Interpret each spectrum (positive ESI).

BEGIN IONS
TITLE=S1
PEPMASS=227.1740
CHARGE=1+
44.0490 5 C2H6N+
69.0701 10 C5H9+
72.0428 6
86.0961 100 C5H12N+
114.0914 16 C6H12NO+
154.1591 32 C10H20N+
182.1543 4 C11H20NO+
199.1790 6 C11H23N2O+
END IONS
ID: The ion is C12H23N2O2+. Class: Carboxylic acids and derivatives. (p = 1.00). RT 189 s.

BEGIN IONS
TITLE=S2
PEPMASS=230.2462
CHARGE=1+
57.0333 10 C3H5O+
57.0698 27 C4H9+
71.0862 24 C5H11+
72.0812 5 C4H10N+
99.1142 6
126.1260 5
156.8869 19
188.1630 2
222.0721 10
230.2474 100 precursor
END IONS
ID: The ion is C14H32NO+. (p = 0.91). RT 243 s.

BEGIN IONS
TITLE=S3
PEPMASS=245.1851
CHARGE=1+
41.0380 43 C3H5+
44.0492 83 C2H6N+
56.0484 4
57.0568 12
58.0651 5 C3H8N+
69.0699 80 C5H9+
86.0960 100 C5H12N+
END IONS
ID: C12H25N2O3+; most likely C12H24N2O3 as [M+H]+. No structure assigned. Class: Carboxylic acids and derivatives. (p = 0.99). RT 125 s.

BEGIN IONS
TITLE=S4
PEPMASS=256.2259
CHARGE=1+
43.0534 1 C3H7+
55.0539 1 C4H7+
84.0801 1 C5H10N+
98.0598 8 C5H8NO+
112.0752 17 C6H10NO+
127.0737 1
168.1749 3 C11H22N+
182.1908 9 C12H24N+
210.1848 22 C13H24NO+
256.2270 100 precursor
END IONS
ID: C15H30NO2+; most likely C15H29NO2 as [M+H]+. No structure assigned. (p = 0.99). RT 245 s.
Structure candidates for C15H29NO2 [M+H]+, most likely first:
- CCCCCCCCNC(=CC(=O)OCC)CC (in silico), p=0.07
- CCCCCCCCNC(C)=C(C)C(=O)OCC (in silico), p=0.03
- none of these, p=0.90

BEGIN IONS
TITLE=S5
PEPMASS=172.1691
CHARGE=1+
41.0382 88 C3H5+
42.0331 4 C2H4N+
43.0173 83 C2H3O+
43.0536 100 C3H7+
55.0540 4 C4H7+
57.0698 15 C4H9+
60.0444 28 C2H6NO+
END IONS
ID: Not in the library, but it fragments like N-Octyl-2-pyrrolidone (CCCCCCCCN1CCCC1=O) offset by -26.0157 = -C2H2. Formula C10H21NO, [M+H]+. Reads as C2H2 fewer. Treat the relationship as a lead only. RT 259 s.

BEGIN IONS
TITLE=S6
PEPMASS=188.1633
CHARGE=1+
43.0532 7 C3H7+
57.0691 19 C4H9+
74.0957 2 C4H12N+
76.0390 4 C2H6NO2+
82.0138 5
128.1447 1
130.1591 23 C8H20N+
146.0209 1
146.1546 6 C8H20NO+
188.1643 100 precursor
END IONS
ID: C10H22NO2+; most likely C10H21NO2 as [M+H]+. No structure assigned. (p = 0.95). RT 242 s.
Structure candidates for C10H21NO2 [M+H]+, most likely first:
- 2-hydroxy-N-octylacetamide, CCCCCCCCNC(=O)CO, p=0.39
- none of these, p=0.61

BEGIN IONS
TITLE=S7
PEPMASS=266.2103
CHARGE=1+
57.0697 9 C4H9+
108.0807 6 C7H10N+
112.0756 4
126.0912 45 C7H12NO+
154.0857 18 C8H12NO2+
224.2009 4 C14H26NO+
234.1856 4 C15H24NO+
238.2166 100 C15H28NO+
251.1881 3
266.2109 13 precursor
END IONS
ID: The ion is C16H28NO2+. (p = 0.99). RT 310 s.

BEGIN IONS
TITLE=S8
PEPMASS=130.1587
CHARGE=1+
41.0382 37 C3H5+
43.0536 100 C3H7+
57.0698 54 C4H9+
71.0851 5 C5H11+
END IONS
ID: The ion is C8H20N+. Class: Organonitrogen compounds. (p = 1.00). RT 192 s.

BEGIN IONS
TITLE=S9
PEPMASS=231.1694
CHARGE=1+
55.0541 4
72.0808 100 C4H10N+
86.0961 15 C5H12N+
132.1017 11 C6H14NO2+
185.1637 4
231.1708 15 precursor
END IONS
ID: C11H23N2O3+; most likely C11H22N2O3 as [M+H]+. No structure assigned. Class: Carboxylic acids and derivatives. (p = 1.00). RT 111 s.
Structure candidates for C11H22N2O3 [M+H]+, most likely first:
- Valylleucine, CC(C)CC(NC(=O)C(N)C(C)C)C(=O)O, p=0.08
- ValylIsoleucine, CCC(C)C(NC(=O)C(N)C(C)C)C(=O)O, p=0.05
- none of these, p=0.87

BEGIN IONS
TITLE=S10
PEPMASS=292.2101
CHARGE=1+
44.0484 15 C2H6N+
57.0697 4 C4H9+
71.0862 6 C5H11+
81.0337 6 C5H5O+
127.0368 5
142.1596 13 C9H20N+
172.1681 7
176.0909 6 C7H14NO4+
256.1917 27 C14H26NO3+
274.2023 100 C14H28NO4+
END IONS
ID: C14H30NO5+; most likely C14H29NO5 as [M+H]+. No structure assigned. Class: Organooxygen compounds. (p = 0.97). RT 179 s.

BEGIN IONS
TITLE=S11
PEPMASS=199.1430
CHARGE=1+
55.0538 14 C4H7+
58.0661 4 C3H8N+
69.0690 4
70.0650 7 C4H8N+
72.0807 100 C4H10N+
100.0745 6 C5H10NO+
116.9754 3
126.1270 45 C8H16N+
154.1233 4
END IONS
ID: Tentative composition C10H19N2O2+. (p = 0.79). RT 145 s.

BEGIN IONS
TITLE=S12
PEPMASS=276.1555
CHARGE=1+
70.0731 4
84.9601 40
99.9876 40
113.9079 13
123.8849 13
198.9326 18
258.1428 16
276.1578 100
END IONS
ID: Unknown. RT 234 s.

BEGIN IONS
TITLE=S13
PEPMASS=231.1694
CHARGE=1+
55.0565 4
72.0807 100 C4H10N+
86.0958 40 C5H12N+
96.9586 6
132.1028 6 C6H14NO2+
181.0129 4
185.1619 3
186.9003 5
231.1731 19
END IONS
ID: Putatively ValylIsoleucine (C11H22N2O3, [M+H]+): CCC(C)C(NC(=O)C(N)C(C)C)C(=O)O No standard was run, so an isomer is possible. Class: Carboxylic acids and derivatives. RT 145 s.

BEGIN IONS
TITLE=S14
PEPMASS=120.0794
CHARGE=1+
77.0384 41 C6H5+
91.0542 19 C7H7+
93.0704 4 C7H9+
103.0545 100 C8H7+
120.0799 24 precursor
END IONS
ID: The ion is C8H10N+. (p = 1.00). RT 94 s.

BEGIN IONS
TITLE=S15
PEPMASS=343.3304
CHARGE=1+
43.0171 9 C2H3O+
43.0536 35 C3H7+
57.0698 36 C4H9+
60.0443 100 C2H6NO+
71.0852 17 C5H11+
172.1690 56 C10H22NO+
END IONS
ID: The ion is C20H43N2O2+. Class: Carboxylic acids and derivatives. (p = 1.00). RT 260 s.

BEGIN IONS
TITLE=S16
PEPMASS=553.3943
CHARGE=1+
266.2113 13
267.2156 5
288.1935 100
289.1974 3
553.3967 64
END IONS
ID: Unknown. RT 312 s.

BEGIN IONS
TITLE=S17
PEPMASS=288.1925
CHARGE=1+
43.0534 7 C3H7+
44.0569 6
57.0697 30 C4H9+
58.0729 7
71.0845 21 C5H11+
72.0893 6
85.1005 11 C6H13+
86.1038 4
273.1698 42 C15H24NNaO2+•
288.1935 100 precursor
END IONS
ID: The ion is C16H27NNaO2+. This ion alone may not settle the call. (p = 0.97). RT 314 s.

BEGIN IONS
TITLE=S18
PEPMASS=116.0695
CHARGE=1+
41.0381 3 C3H5+
43.0534 26 C3H7+
68.0488 14 C4H6N+
70.0647 100 C4H8N+ pyrrolinium (proline/pyrrolidine immonium)
END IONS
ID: [M+H]+, C5H9NO2, O=C(O)C1CCCN1, Proline [level 2]. Compound class: Organic acids and derivatives / Carboxylic acids and derivatives. RT 67 s.

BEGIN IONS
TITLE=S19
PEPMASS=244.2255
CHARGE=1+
69.0701 11 C5H9+
70.0650 28 C4H8N+
112.1112 22 C7H14N+
154.1587 14 C10H20N+
168.1737 19 C11H22N+
170.1524 11
186.1843 81 C11H24NO+
199.1211 7
226.2162 98 C14H28NO+
244.2257 100 precursor
END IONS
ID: C14H30NO2+; most likely C14H29NO2 as [M+H]+. No structure assigned. (p = 0.93). RT 250 s.

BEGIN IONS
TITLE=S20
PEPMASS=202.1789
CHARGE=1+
43.0533 4 C3H7+
44.0491 24 C2H6N+
55.0543 2
57.0698 10 C4H9+
71.0857 3 C5H11+
90.0550 11 C3H8NO2+
126.1267 9 C8H16N+
142.1587 51 C9H20N+
202.1797 100 precursor
END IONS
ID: C11H24NO2+; most likely C11H23NO2 as [M+H]+. No structure assigned. Class: Carboxylic acids and derivatives. (p = 0.99). RT 208 s.
Structure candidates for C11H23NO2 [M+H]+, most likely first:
- 3-(octylamino)propanoic acid, CCCCCCCCNCCC(=O)O, p=0.19
- methyl 2-(octylamino)acetate, CCCCCCCCNCC(=O)OC, p=0.07
- none of these, p=0.74

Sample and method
Organism or sample type: Phaeobacter piscinae
Instrument: 6540 Q-TOF LC/MS
Preparation in this study: Cultures grown stagnant in IOCG medium at 25 C in 6-well plates, extracted, analysed by LC-MS/MS on an Agilent 6540 Q-TOF; five biological replicates per group.
Sample: strain: S26; time: 17 h; genome: PRJNA266107
Study: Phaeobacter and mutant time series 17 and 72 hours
Keywords: Marine, Bacteria, Phaeobacter, Tropodithietic acid
